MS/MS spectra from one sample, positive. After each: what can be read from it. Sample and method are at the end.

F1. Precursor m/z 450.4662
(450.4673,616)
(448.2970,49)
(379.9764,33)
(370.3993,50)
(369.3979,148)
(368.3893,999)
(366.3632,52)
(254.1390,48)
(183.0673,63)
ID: Composition C30H60NO+; not identified further. (p = 0.90). RT 693 s.
Assigned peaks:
- 368.3893 C24H50NO+
- 450.4673 C30H60NO+ precursor
Candidates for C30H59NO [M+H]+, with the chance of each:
- CCCCCCCCCCCCCCCCCCCCCCCC(=O)NC1CCCCC1 (in silico): 0.10
- none of these: 0.90

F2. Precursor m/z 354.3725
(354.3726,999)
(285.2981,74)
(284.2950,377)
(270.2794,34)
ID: C23H48NO+; most likely C23H47NO as [M+H]+. No structure assigned. (p = 0.98). RT 576 s.
Assigned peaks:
- 270.2794 C17H36NO+
- 284.2950 C18H38NO+
- 354.3726 C23H48NO+ precursor

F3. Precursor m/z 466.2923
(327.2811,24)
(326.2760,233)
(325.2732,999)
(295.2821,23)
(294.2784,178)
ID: LPE 17:1, C22H44NO7P, [M+H]+; lysophosphatidylethanolamine by its class-specific fragments. RT 384 s.
Assigned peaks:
- 294.2784 C19H36NO+
- 325.2732 C20H37O3+

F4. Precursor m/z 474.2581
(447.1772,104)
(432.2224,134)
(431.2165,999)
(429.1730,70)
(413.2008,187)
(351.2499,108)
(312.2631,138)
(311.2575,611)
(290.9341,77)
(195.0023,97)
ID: C21H42NNaO7P+; most likely C21H42NO7P as [M+Na]+. No structure assigned. Likely class: Glycerophospholipids. (p = 0.94). RT 364 s.
Assigned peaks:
- 195.0023 C3H9NaO6P+
- 311.2575 C19H35O3+
- 351.2499 C19H36NaO4+
- 431.2165 C19H37NaO7P+

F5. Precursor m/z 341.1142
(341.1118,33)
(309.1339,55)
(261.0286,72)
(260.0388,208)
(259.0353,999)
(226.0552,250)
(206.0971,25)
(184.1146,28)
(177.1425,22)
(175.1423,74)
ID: C19H21N2S2+; most likely C19H20N2S2 as [M+H]+. No structure assigned. Likely class: Benzothiazoles. (p = 0.96). RT 488 s.
Assigned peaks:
- 226.0552 C13H10N2S+•
- 259.0353 C13H11N2S2+
- 341.1118 C19H21N2S2+ precursor

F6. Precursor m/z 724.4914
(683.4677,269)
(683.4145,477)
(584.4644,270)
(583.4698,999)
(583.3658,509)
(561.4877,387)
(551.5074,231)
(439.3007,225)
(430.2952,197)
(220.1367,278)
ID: PE 35:5, C40H70NO8P, [M+H]+; phosphatidylethanolamine by its class-specific fragments. Only the total of carbons and double bonds is known. RT 665 s.
Assigned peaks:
- 430.2952 C26H40NO4+
- 551.5074 C38H65NO+•
- 561.4877 C36H65O4+

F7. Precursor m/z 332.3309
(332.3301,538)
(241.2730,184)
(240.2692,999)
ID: Benzyl-dimethyl-tetradecylammonium, CCCCCCCCCCCCCC[N+](C)(C)Cc1ccccc1 or a close isomer (C23H42N, [M]+). Likely class: Benzene and substituted derivatives. (p = 0.93). RT 431 s.
Assigned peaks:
- 240.2692 C16H34N+
- 332.3301 C23H42N+ precursor
Candidates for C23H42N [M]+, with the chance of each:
- Benzyl-dimethyl-tetradecylammonium, CCCCCCCCCCCCCC[N+](C)(C)Cc1ccccc1: 0.93
- none of these: 0.07

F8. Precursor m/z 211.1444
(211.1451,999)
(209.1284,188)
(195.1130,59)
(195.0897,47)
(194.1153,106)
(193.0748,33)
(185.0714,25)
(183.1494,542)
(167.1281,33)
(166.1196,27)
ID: C11H19N2O2+; most likely C11H18N2O2 as [M+H]+. No structure assigned. (p = 0.91). RT 175 s.
Assigned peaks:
- 183.1494 C10H19N2O+
- 195.1130 C10H15N2O2+
- 211.1451 C11H19N2O2+ precursor
Candidates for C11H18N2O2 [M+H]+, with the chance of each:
- Cyclo(proline-leucine), CC(C)CC1NC(=O)C2CCCN2C1=O: 0.34
- none of these: 0.66

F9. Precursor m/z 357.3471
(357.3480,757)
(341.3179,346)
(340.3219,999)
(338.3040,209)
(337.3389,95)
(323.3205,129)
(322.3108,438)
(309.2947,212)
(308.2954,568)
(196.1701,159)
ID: Composition C21H45N2O2+; not identified further. (p = 0.92). RT 375 s.
Assigned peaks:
- 196.1701 C12H22NO+
- 308.2954 C20H38NO+
- 322.3108 C21H40NO+
- 340.3219 C21H42NO2+
- 357.3480 C21H45N2O2+ precursor

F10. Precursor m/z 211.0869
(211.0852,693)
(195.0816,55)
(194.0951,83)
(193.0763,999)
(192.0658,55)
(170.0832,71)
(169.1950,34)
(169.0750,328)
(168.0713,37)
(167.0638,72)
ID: [M+H]+, C13H10N2O, CC(=O)c1nccc2c1[nH]c1ccccc12, 1-acetyl beta carboline [level 2]. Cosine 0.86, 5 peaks. RT 286 s.
Assigned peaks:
- 169.0750 C11H9N2+
- 193.0763 C13H9N2+
- 211.0852 C13H11N2O+ precursor

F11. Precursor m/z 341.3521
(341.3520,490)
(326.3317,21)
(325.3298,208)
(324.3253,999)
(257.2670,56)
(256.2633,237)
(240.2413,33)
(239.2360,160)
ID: Composition C21H45N2O+; not identified further. Likely class: Fatty Acyls. (p = 1.00). RT 398 s.
Assigned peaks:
- 239.2360 C16H31O+
- 256.2633 C16H34NO+
- 324.3253 C21H42NO+
- 341.3520 C21H45N2O+ precursor

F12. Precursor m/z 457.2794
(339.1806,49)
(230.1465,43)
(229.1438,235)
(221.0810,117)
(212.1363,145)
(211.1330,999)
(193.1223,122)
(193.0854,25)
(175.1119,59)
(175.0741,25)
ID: Composition C24H41O8+; not identified further. (p = 0.97). RT 410 s.
Assigned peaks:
- 175.1119 C12H15O+
- 193.1223 C12H17O2+
- 211.1330 C12H19O3+
- 221.0810 C12H13O4+
- 229.1438 C12H21O4+
- 339.1806 C18H27O6+

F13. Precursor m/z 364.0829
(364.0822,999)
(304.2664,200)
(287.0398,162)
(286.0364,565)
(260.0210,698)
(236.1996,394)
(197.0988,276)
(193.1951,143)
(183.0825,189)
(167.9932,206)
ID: No confident match or formula. RT 445 s.

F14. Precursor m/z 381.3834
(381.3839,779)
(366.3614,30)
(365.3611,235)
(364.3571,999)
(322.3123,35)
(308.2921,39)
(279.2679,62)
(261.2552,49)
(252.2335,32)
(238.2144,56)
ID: C24H49N2O+; most likely C24H48N2O as [M+H]+. No structure assigned. Likely class: Fatty Acyls. (p = 0.94). RT 433 s.
Assigned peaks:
- 279.2679 C19H35O+
- 364.3571 C24H46NO+
- 381.3839 C24H49N2O+ precursor

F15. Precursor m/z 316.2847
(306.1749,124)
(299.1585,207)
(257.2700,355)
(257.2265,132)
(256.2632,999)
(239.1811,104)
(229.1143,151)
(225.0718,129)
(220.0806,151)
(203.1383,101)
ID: Composition C18H38NO3+; not identified further. (p = 0.96). RT 468 s.
Assigned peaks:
- 256.2632 C16H34NO+
Candidates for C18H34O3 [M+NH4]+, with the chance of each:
- FA 18:1+1O, CCCCCCCCC1OC1CCCCCCCC(=O)O: 0.11
- 3-oxooctadecanoic acid, CCCCCCCCCCCCCCCC(=O)CC(=O)O: 0.03
- none of these: 0.86

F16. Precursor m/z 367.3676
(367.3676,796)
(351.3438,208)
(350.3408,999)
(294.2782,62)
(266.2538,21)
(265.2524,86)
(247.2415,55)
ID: C23H47N2O+; most likely C23H46N2O as [M+H]+. No structure assigned. (p = 0.98). RT 405 s.
Assigned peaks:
- 265.2524 C18H33O+
- 294.2782 C19H36NO+
- 350.3408 C23H44NO+
- 367.3676 C23H47N2O+ precursor

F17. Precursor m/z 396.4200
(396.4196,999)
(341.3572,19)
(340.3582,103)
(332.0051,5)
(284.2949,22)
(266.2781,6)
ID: C26H54NO+; most likely C26H53NO as [M+H]+. No structure assigned. Likely class: Fatty Acyls. (p = 0.95). RT 645 s.
Assigned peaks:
- 284.2949 C18H38NO+
- 340.3582 C22H46NO+
- 396.4196 C26H54NO+ precursor
Candidates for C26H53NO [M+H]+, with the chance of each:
- N,N-dibutyloctadecanamide, CCCCCCCCCCCCCCCCCC(=O)N(CCCC)CCCC: 0.09
- N,N-bis(2-methylpropyl)octadecanamide, CCCCCCCCCCCCCCCCCC(=O)N(CC(C)C)CC(C)C: 0.03
- none of these: 0.88

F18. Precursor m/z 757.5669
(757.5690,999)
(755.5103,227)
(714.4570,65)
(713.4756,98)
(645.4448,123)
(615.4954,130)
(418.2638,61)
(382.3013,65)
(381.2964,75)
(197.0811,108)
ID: Unknown. RT 662 s.

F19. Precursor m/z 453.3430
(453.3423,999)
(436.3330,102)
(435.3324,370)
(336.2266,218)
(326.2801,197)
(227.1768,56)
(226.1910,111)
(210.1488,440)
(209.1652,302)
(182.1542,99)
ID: Composition C24H45N4O4+; not identified further. Likely class: Lactams. (p = 1.00). RT 196 s.
Assigned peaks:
- 182.1542 C11H20NO+
- 209.1652 C12H21N2O+
- 210.1488 C12H20NO2+
- 226.1910 C12H24N3O+
- 326.2801 C18H36N3O2+
- 336.2266 C18H30N3O3+
- 435.3324 C24H43N4O3+
- 453.3423 C24H45N4O4+ precursor

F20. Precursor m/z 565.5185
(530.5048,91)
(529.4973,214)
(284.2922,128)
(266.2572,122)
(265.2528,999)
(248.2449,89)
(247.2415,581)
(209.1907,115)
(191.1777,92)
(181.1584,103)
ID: Composition C36H69O4+; not identified further. Likely class: Fatty Acyls. (p = 1.00). RT 513 s.
Assigned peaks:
- 181.1584 C12H21O+
- 209.1907 C14H25O+
- 247.2415 C18H31+
- 265.2528 C18H33O+
- 529.4973 C36H65O2+

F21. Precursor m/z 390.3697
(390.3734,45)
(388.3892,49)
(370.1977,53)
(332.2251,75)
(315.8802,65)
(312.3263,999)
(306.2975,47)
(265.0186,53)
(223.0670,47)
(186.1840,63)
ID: C24H49NNaO+; most likely C24H49NO as [M+Na]+. No structure assigned. Likely class: Fatty Acyls. This ion alone may not settle the call. (p = 0.91). RT 612 s.
Assigned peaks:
- 312.3263 C20H42NO+
- 390.3734 C24H49NNaO+ precursor

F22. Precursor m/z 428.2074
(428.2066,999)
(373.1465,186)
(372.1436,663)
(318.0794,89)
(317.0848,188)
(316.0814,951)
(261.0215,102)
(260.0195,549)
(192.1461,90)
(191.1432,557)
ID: C25H34NOS2+; most likely C25H33NOS2 as [M+H]+. No structure assigned. Likely class: Benzothiazoles. (p = 0.96). RT 567 s.
Assigned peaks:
- 191.1432 C13H19O+
- 260.0195 C13H10NOS2+
- 316.0814 C17H18NOS2+
- 372.1436 C21H26NOS2+
- 428.2066 C25H34NOS2+ precursor

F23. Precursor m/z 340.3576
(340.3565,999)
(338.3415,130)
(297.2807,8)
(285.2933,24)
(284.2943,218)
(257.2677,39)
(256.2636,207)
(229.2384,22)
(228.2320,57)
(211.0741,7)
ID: C22H46NO+; most likely C22H45NO as [M+H]+. No structure assigned. (p = 0.97). RT 578 s.
Assigned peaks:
- 228.2320 C14H30NO+
- 256.2636 C16H34NO+
- 284.2943 C18H38NO+
- 340.3565 C22H46NO+ precursor

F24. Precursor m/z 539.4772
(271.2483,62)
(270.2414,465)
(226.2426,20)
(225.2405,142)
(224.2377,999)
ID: Composition C32H63N2O4+; not identified further. (p = 1.00). RT 332 s.
Assigned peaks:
- 224.2377 C15H30N+
- 270.2414 C16H32NO2+
Candidates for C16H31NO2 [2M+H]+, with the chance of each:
- 2-aminohexadec-9-enoic acid, CCCCCCC=CCCCCCCC(N)C(=O)O: 0.19
- 6-decylpiperidine-2-carboxylic acid, CCCCCCCCCCC1CCCC(C(=O)O)N1: 0.10
- 1-aminocyclopentadecane-1-carboxylic acid, NC1(C(=O)O)CCCCCCCCCCCCCC1: 0.06
- CCCCCCCCCCCC1CCC(C(=O)O)N1 (in silico): 0.03
- none of these: 0.62

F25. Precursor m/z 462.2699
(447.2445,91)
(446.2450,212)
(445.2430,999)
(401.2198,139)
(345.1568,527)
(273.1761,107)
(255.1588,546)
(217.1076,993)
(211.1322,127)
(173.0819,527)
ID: C22H40NO9+; most likely C22H36O9 as [M+NH4]+. No structure assigned. (p = 0.93). RT 349 s.
Assigned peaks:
- 211.1322 C12H19O3+
- 217.1076 C10H17O5+
- 255.1588 C14H23O4+
- 445.2430 C22H37O9+

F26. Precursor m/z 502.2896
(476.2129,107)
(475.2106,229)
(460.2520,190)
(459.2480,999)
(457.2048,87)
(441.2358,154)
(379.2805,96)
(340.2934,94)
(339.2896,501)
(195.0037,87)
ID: C23H46NNaO7P+; most likely C23H46NO7P as [M+Na]+. No structure assigned. Likely class: Glycerophospholipids. (p = 0.97). RT 400 s.
Assigned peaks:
- 195.0037 C3H9NaO6P+
- 339.2896 C21H39O3+
- 379.2805 C21H40NaO4+
- 441.2358 C21H39NaO6P+
- 459.2480 C21H41NaO7P+

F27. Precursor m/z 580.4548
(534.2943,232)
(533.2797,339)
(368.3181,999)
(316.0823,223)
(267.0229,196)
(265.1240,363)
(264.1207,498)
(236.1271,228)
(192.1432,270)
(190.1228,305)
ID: Unassigned. RT 589 s.

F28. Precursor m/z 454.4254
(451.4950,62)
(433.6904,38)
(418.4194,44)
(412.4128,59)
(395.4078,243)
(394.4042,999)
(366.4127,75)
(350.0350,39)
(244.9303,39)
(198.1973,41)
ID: Composition C28H56NO3+; not identified further. (p = 0.96). RT 608 s.
Assigned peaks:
- 394.4042 C26H52NO+
- 412.4128 C26H54NO2+

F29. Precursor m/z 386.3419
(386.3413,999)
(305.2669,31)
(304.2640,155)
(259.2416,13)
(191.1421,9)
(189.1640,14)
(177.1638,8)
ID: C26H44NO+; most likely C26H43NO as [M+H]+. No structure assigned. (p = 0.94). RT 549 s.
Assigned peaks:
- 177.1638 C13H21+
- 189.1640 C14H21+
- 191.1421 C13H19O+
- 259.2416 C19H31+
- 304.2640 C20H34NO+
- 386.3413 C26H44NO+ precursor
Candidates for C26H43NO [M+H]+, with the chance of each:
- CC1CCC2C(CCC3C2CCC2(C)C(C(=O)NC4CCCCC4)CCC32)C1: 0.05
- CCC1(C)CC=C2C(CCC3C(C)(C(=O)NC4CCCCC4)CCCC23C)C1 (in silico): 0.05
- C=C1CCC2C(CC)(CCC3C(C)(C(=O)NC4CCCCC4)CCCC23C)C1: 0.03
- none of these: 0.87

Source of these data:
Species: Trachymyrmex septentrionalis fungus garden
Mass spectrometer: maXis
Study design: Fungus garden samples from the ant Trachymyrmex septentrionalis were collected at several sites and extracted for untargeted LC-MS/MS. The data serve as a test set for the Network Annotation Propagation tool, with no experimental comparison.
Method: C18 reversed phase, ESI, maXis Q-TOF
Material: fungus garden
Extract: dichloromethane/methanol
Data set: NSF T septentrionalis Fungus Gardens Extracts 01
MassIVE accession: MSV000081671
